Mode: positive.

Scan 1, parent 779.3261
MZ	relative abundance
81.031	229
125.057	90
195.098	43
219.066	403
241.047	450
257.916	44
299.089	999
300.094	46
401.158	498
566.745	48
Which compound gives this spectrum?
Composition C40H52NaO14+; not identified further. Likely class: Coumarins and derivatives. Eluted at 6.5 min.
Assigned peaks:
81.031 C3H6NaO+
125.057 C5H10NaO2+
219.066 C12H11O4+
241.047 C12H10NaO4+
299.089 C15H16NaO5+
401.158 C20H26NaO7+
Structure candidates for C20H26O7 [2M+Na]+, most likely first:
COc1cc2oc(=O)ccc2cc1C(OC(=O)CC(C)C)C(O)C(C)(C)O 0.30
COc1cc2oc(=O)ccc2cc1C(O)C(OC(=O)CC(C)C)C(C)(C)O 0.08
not listed 0.62

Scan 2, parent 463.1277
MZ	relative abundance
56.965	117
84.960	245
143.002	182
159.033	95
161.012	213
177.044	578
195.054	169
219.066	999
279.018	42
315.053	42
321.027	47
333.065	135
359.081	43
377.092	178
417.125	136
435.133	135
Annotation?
Not annotated. Eluted at 6.5 min.

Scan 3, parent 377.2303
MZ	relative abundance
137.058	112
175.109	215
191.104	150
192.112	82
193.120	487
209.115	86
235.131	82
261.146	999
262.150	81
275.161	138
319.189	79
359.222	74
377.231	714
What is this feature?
C20H34NaO5+; most likely C20H34O5 as [M+Na]+. No structure assigned. Eluted at 6.6 min.
Assigned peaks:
137.058 C6H10NaO2+
175.109 C10H16NaO+
191.104 C10H16NaO2+ (loss of C10H18O3)
193.120 C10H18NaO2+ (loss of C10H16O3)
209.115 C10H18NaO3+ (loss of C10H16O2)
235.131 C12H20NaO3+ (loss of C8H14O2)
261.146 C14H22NaO3+ (loss of C6H12O2)
275.161 C15H24NaO3+ (loss of C5H10O2)
319.189 C17H28NaO4+ (loss of C3H6O)
377.231 precursor

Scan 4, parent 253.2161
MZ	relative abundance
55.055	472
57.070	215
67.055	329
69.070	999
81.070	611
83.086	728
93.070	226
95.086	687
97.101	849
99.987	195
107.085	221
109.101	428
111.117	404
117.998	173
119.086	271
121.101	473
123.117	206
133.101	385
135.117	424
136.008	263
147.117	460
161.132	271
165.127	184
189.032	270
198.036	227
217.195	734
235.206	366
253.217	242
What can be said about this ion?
Composition C16H29O2+; not identified further. Likely class: Fatty Acyls. Eluted at 6.6 min.
Assigned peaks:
55.055 C4H7+ (loss of C12H22O2)
57.070 C4H9+ (loss of C12H20O2)
67.055 C5H7+ (loss of C11H22O2)
69.070 C5H9+ (loss of C11H20O2)
81.070 C6H9+ (loss of C10H20O2)
83.086 C6H11+ (loss of C10H18O2)
93.070 C7H9+ (loss of C9H20O2)
95.086 C7H11+ (loss of C9H18O2)
97.101 C7H13+ (loss of C9H16O2)
107.085 C8H11+ (loss of C8H18O2)
109.101 C8H13+ (loss of C8H16O2)
111.117 C8H15+ (loss of C8H14O2)
119.086 C9H11+ (loss of C7H18O2)
121.101 C9H13+ (loss of C7H16O2)
123.117 C9H15+ (loss of C7H14O2)
133.101 C10H13+ (loss of C6H16O2)
135.117 C10H15+ (loss of C6H14O2)
165.127 C11H17O+ (loss of C5H12O)
217.195 C16H25+ (loss of 2 H2O)
235.206 C16H27O+ (loss of H2O)
253.217 precursor

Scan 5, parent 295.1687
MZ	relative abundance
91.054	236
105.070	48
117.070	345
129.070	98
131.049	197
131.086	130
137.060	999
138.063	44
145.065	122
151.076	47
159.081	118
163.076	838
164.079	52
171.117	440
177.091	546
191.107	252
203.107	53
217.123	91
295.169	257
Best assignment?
Composition C20H23O2+; not identified further. Likely class: Diarylheptanoids. May be an in-source fragment. Eluted at 6.7 min.
Assigned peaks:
91.054 C7H7+
105.070 C8H9+ (loss of C12H14O2)
117.070 C9H9+ (loss of C11H14O2)
129.070 C10H9+ (loss of C10H14O2)
131.049 C9H7O+ (loss of C11H16O)
131.086 C10H11+ (loss of C10H12O2)
137.060 C8H9O2+ (loss of C12H14)
145.065 C10H9O+ (loss of C10H14O)
151.076 C9H11O2+ (loss of C11H12)
159.081 C11H11O+ (loss of C9H12O)
163.076 C10H11O2+ (loss of C10H12)
171.117 C13H15+ (loss of C7H8O2)
177.091 C11H13O2+ (loss of C9H10)
191.107 C12H15O2+ (loss of C8H8)
203.107 C13H15O2+ (loss of C7H8)
217.123 C14H17O2+ (loss of C6H6)
295.169 precursor

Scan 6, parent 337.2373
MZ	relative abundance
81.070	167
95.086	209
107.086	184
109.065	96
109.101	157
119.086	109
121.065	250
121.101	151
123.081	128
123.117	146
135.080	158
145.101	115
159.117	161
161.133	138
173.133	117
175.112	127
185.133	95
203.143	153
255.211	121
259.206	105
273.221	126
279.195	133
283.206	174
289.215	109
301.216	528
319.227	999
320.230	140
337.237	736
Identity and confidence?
C20H33O4+; most likely C20H32O4 as [M+H]+. No structure assigned. Eluted at 6.7 min.
Assigned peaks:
81.070 C6H9+
95.086 C7H11+
107.086 C8H11+
109.065 C7H9O+
109.101 C8H13+
119.086 C9H11+
121.065 C8H9O+
121.101 C9H13+
123.081 C8H11O+
123.117 C9H15+
135.080 C9H11O+
145.101 C11H13+ (loss of C9H20O4)
159.117 C12H15+ (loss of C8H18O4)
161.133 C12H17+ (loss of C8H16O4)
173.133 C13H17+ (loss of C7H16O4)
175.112 C12H15O+ (loss of C8H18O3)
185.133 C14H17+ (loss of C6H16O4)
203.143 C14H19O+ (loss of C6H14O3)
255.211 C19H27+ (loss of CH6O4)
259.206 C18H27O+ (loss of C2H6O3)
273.221 C19H29O+ (loss of CH2O2 + H2O)
279.195 C17H27O3+ (loss of C3H6O)
283.206 C20H27O+ (loss of 3 H2O)
289.215 C19H29O2+ (loss of CH4O2)
301.216 C20H29O2+ (loss of 2 H2O)
319.227 C20H31O3+ (loss of H2O)
337.237 precursor
Structure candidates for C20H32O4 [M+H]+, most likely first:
Prostaglandin A1, CCCCCC(O)C=CC1C=CC(=O)C1CCCCCCC(=O)O 0.09
CC1=CC(=O)CC2C1(C)CC(O)C(C)C2(C)CCC(C)CC(=O)O 0.07
CC(CCC1(C)C(C)CCC2(C)C(CO)=CC(=O)CC21)CC(=O)O (in silico) 0.07
not listed 0.77

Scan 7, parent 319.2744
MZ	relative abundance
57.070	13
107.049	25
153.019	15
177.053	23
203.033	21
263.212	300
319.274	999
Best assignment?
Composition C20H35N2O+; not identified further. Eluted at 6.7 min.
Assigned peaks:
57.070 C4H9+
107.049 C7H7O+
263.212 C16H27N2O+ (loss of C4H8)
319.274 precursor

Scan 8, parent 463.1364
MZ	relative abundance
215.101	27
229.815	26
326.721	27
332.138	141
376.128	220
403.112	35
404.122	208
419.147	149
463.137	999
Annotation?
C24H24NaO8+; most likely C24H24O8 as [M+Na]+. No structure assigned. Eluted at 6.8 min.
Assigned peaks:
332.138 C20H21NaO3+•
376.128 C21H21NaO5+•
404.122 C22H21NaO6+•
419.147 C23H24NaO6+ (loss of CO2)
463.137 precursor
Structure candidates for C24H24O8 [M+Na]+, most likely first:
Butyrolactone III, COC(=O)C1(Cc2ccc(O)c(CC3OC3(C)C)c2)OC(=O)C(O)=C1c1ccc(O)cc1 0.07
Butyrolactone V, COC(=O)C1(Cc2ccc3c(c2)CC(O)C(C)(C)O3)OC(=O)C(O)=C1c1ccc(O)cc1 0.06
COC(=O)C1(Cc2ccc3c(c2)OC(C(C)(C)O)C3)OC(=O)C(O)=C1c1ccc(O)cc1 0.04
not listed 0.83

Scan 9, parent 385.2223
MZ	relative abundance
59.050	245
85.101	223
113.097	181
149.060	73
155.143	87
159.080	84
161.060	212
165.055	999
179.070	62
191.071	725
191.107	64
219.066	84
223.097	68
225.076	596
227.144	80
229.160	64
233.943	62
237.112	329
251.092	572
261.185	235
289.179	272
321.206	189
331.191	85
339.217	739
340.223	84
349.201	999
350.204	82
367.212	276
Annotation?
Composition C20H33O7+; not identified further. Eluted at 6.8 min.
Assigned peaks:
59.050 C3H7O+
85.101 C6H13+
113.097 C7H13O+
149.060 C9H9O2+
155.143 C10H19O+
159.080 C11H11O+
161.060 C10H9O2+
165.055 C9H9O3+
179.070 C10H11O3+
191.071 C11H11O3+ (loss of C9H22O4)
191.107 C12H15O2+ (loss of C8H18O5)
223.097 C12H15O4+ (loss of C8H18O3)
225.076 C11H13O5+ (loss of C9H20O2)
237.112 C13H17O4+ (loss of C7H16O3)
261.185 C17H25O2+ (loss of C3H8O5)
289.179 C18H25O3+ (loss of C2H8O4)
321.206 C19H29O4+ (loss of CH2O2 + H2O)
331.191 C20H27O4+ (loss of 3 H2O)
339.217 C19H31O5+ (loss of CH2O2)
349.201 C20H29O5+ (loss of 2 H2O)
367.212 C20H31O6+ (loss of H2O)

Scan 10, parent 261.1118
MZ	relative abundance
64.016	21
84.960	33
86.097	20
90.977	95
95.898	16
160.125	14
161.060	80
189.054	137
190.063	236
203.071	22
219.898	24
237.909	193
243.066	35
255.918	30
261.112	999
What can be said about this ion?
Unknown. Eluted at 6.9 min.

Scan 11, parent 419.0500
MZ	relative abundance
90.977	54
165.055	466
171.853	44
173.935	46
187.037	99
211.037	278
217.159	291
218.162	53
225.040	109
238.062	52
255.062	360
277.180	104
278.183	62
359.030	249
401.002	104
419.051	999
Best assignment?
No confident match or formula. Eluted at 6.9 min.

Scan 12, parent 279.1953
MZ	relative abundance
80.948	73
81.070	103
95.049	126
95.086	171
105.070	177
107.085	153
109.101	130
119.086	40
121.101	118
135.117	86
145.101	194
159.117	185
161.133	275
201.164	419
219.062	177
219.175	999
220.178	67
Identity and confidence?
Composition C17H27O3+; not identified further. Eluted at 6.9 min.
Assigned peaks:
81.070 C6H9+ (loss of C11H18O3)
95.049 C6H7O+ (loss of C11H20O2)
95.086 C7H11+ (loss of C10H16O3)
105.070 C8H9+ (loss of C9H18O3)
107.085 C8H11+ (loss of C9H16O3)
109.101 C8H13+ (loss of C9H14O3)
119.086 C9H11+ (loss of C8H16O3)
121.101 C9H13+ (loss of C8H14O3)
135.117 C10H15+ (loss of C7H12O3)
145.101 C11H13+ (loss of C6H14O3)
159.117 C12H15+ (loss of C5H12O3)
161.133 C12H17+ (loss of C5H10O3)
201.164 C15H21+ (loss of C2H6O3)
219.175 C15H23O+ (loss of C2H4O2)

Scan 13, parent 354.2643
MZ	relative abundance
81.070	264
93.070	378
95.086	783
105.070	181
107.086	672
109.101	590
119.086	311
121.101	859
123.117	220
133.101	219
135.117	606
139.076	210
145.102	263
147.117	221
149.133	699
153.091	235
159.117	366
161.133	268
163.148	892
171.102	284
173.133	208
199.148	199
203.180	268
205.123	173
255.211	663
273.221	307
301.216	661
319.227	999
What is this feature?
C20H36NO4+; most likely C20H32O4 as [M+NH4]+. No structure assigned. Eluted at 7.0 min.
Assigned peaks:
81.070 C6H9+
93.070 C7H9+
95.086 C7H11+
105.070 C8H9+
107.086 C8H11+
109.101 C8H13+
119.086 C9H11+
121.101 C9H13+
123.117 C9H15+
133.101 C10H13+
135.117 C10H15+
139.076 C8H11O2+
145.102 C11H13+
147.117 C11H15+
149.133 C11H17+
153.091 C9H13O2+
159.117 C12H15+ (loss of C8H21NO4)
161.133 C12H17+ (loss of C8H19NO4)
163.148 C12H19+ (loss of C8H17NO4)
171.102 C9H15O3+ (loss of C11H21NO)
173.133 C13H17+ (loss of C7H19NO4)
203.180 C15H23+ (loss of C5H13NO4)
255.211 C19H27+ (loss of CH9NO4)
273.221 C19H29O+ (loss of CH7NO3)
301.216 C20H29O2+ (loss of 2 H2O + NH3)
319.227 C20H31O3+ (loss of H2O + NH3)

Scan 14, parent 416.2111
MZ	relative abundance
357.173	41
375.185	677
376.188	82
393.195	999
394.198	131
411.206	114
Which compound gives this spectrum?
Not annotated. Eluted at 7.0 min.

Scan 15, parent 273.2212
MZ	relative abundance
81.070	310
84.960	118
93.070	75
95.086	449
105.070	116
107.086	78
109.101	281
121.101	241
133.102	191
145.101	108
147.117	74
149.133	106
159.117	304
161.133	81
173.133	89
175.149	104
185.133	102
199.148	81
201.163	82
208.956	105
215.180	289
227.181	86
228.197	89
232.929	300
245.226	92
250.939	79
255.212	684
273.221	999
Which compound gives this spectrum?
Composition C19H29O+; not identified further. May be an in-source fragment of scan 13. Eluted at 7.0 min.
Assigned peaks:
81.070 C6H9+ (loss of C13H20O)
93.070 C7H9+ (loss of C12H20O)
95.086 C7H11+ (loss of C12H18O)
105.070 C8H9+ (loss of C11H20O)
107.086 C8H11+ (loss of C11H18O)
109.101 C8H13+ (loss of C11H16O)
121.101 C9H13+ (loss of C10H16O)
133.102 C10H13+ (loss of C9H16O)
145.101 C11H13+ (loss of C8H16O)
147.117 C11H15+ (loss of C8H14O)
149.133 C11H17+ (loss of C8H12O)
159.117 C12H15+ (loss of C7H14O)
161.133 C12H17+ (loss of C7H12O)
173.133 C13H17+ (loss of C6H12O)
175.149 C13H19+ (loss of C6H10O)
185.133 C14H17+ (loss of C5H12O)
199.148 C15H19+ (loss of C4H10O)
201.163 C15H21+ (loss of C4H8O)
215.180 C16H23+ (loss of C3H6O)
245.226 C18H29+ (loss of CO)
255.212 C19H27+ (loss of H2O)
273.221 precursor

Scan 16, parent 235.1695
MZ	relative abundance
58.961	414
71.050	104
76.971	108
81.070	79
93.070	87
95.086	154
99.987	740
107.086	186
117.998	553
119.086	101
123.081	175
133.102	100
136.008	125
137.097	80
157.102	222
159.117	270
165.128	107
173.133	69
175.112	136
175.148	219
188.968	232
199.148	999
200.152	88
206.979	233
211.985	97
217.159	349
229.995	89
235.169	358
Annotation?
Composition C15H23O2+; not identified further. Eluted at 7.0 min.
Assigned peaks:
71.050 C4H7O+ (loss of C11H16O)
81.070 C6H9+ (loss of C9H14O2)
93.070 C7H9+ (loss of C8H14O2)
95.086 C7H11+ (loss of C8H12O2)
107.086 C8H11+ (loss of C7H12O2)
119.086 C9H11+ (loss of C6H12O2)
123.081 C8H11O+ (loss of C7H12O)
133.102 C10H13+ (loss of C5H10O2)
137.097 C9H13O+ (loss of C6H10O)
157.102 C12H13+ (loss of C3H10O2)
159.117 C12H15+ (loss of C3H8O2)
165.128 C11H17O+ (loss of C4H6O)
173.133 C13H17+ (loss of C2H6O2)
175.112 C12H15O+ (loss of C3H8O)
175.148 C13H19+ (loss of C2H4O2)
199.148 C15H19+ (loss of 2 H2O)
217.159 C15H21O+ (loss of H2O)
235.169 precursor

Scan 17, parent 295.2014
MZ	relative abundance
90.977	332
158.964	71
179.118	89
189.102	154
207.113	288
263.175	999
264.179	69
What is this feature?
Unknown. Eluted at 7.1 min.

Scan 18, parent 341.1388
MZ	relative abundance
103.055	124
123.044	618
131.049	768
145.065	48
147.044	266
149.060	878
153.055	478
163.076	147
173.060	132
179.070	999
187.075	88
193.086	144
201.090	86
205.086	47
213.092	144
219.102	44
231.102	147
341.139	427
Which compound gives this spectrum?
Composition C20H21O5+; not identified further. Eluted at 7.1 min.
Assigned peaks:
103.055 C8H7+
123.044 C7H7O2+
131.049 C9H7O+
145.065 C10H9O+ (loss of C10H12O4)
147.044 C9H7O2+ (loss of C11H14O3)
149.060 C9H9O2+ (loss of C11H12O3)
153.055 C8H9O3+ (loss of C12H12O2)
163.076 C10H11O2+ (loss of C10H10O3)
173.060 C11H9O2+ (loss of C9H12O3)
179.070 C10H11O3+ (loss of C10H10O2)
187.075 C12H11O2+ (loss of C8H10O3)
193.086 C11H13O3+ (loss of C9H8O2)
201.090 C13H13O2+ (loss of C7H8O3)
205.086 C12H13O3+ (loss of C8H8O2)
213.092 C14H13O2+ (loss of C6H8O3)
219.102 C13H15O3+ (loss of C7H6O2)
231.102 C14H15O3+ (loss of C6H6O2)
341.139 precursor

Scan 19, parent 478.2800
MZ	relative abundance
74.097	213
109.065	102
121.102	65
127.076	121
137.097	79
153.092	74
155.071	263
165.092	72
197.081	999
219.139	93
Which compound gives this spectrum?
Composition C26H40NO7+; not identified further. Eluted at 7.1 min.
Assigned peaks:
109.065 C7H9O+
121.102 C9H13+
127.076 C7H11O2+
137.097 C9H13O+
153.092 C9H13O2+
155.071 C8H11O3+
165.092 C10H13O2+
197.081 C10H13O4+
219.139 C14H19O2+

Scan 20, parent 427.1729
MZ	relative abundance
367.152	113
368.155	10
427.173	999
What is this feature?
C22H28NaO7+; most likely C22H28O7 as [M+Na]+. No structure assigned. Eluted at 7.1 min.
Assigned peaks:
367.152 C20H24NaO5+ (loss of C2H4O2)
427.173 precursor

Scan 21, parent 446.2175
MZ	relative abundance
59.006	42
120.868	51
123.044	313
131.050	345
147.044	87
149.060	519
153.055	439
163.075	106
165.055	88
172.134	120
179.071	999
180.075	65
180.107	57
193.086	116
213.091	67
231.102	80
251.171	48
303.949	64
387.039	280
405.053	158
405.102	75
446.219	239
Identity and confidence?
Composition C24H32NO7+; not identified further. Another ion of the same compound would help confirm this. Eluted at 7.1 min.
Assigned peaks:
123.044 C7H7O2+
131.050 C9H7O+
147.044 C9H7O2+
149.060 C9H9O2+
153.055 C8H9O3+
163.075 C10H11O2+
165.055 C9H9O3+
172.134 C9H18NO2+
179.071 C10H11O3+
193.086 C11H13O3+
213.091 C14H13O2+
231.102 C14H15O3+
446.219 precursor

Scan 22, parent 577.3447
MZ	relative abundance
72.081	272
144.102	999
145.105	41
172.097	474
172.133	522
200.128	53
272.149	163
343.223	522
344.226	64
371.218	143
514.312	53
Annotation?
[M+NH4]+ of C26H45N3O10; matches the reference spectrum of CC(O)C(=O)NC(C(=O)OC(C(=O)NC(C(=O)OC(C)C(=O)NC(C(=O)O)C(C)C)C(C)C)C(C)C)C(C)C. Eluted at 7.1 min.
Assigned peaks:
72.081 C4H10N+ valine immonium
144.102 C7H14NO2+ (piece *C(NC(=O)C(C)O)C(C)C)
172.097 C8H14NO3+
172.133 C9H18NO2+
200.128 C10H18NO3+
272.149 C13H22NO5+
343.223 C17H31N2O5+ (piece *C(NC(=O)C(OC(=O)C(NC(=O)C(C)O)C(C)C)C(C)C)C(C)C)
371.218 C18H31N2O6+
514.312 C25H44N3O8+ (loss of CH5NO2)

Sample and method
MS platform: Q-Exactive plus
Study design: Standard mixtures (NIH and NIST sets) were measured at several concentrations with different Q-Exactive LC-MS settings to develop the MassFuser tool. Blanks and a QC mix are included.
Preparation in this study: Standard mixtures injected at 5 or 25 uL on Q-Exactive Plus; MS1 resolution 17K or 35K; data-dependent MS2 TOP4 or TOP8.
Sample: run type: standard; material: NIH standard mixture; method: MS1 resolution 35K, TOP4; dose: concentration level 1
Title: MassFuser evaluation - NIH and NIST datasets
Keywords: MassFuser, Q-Exactive, Standard mixture, Matrix
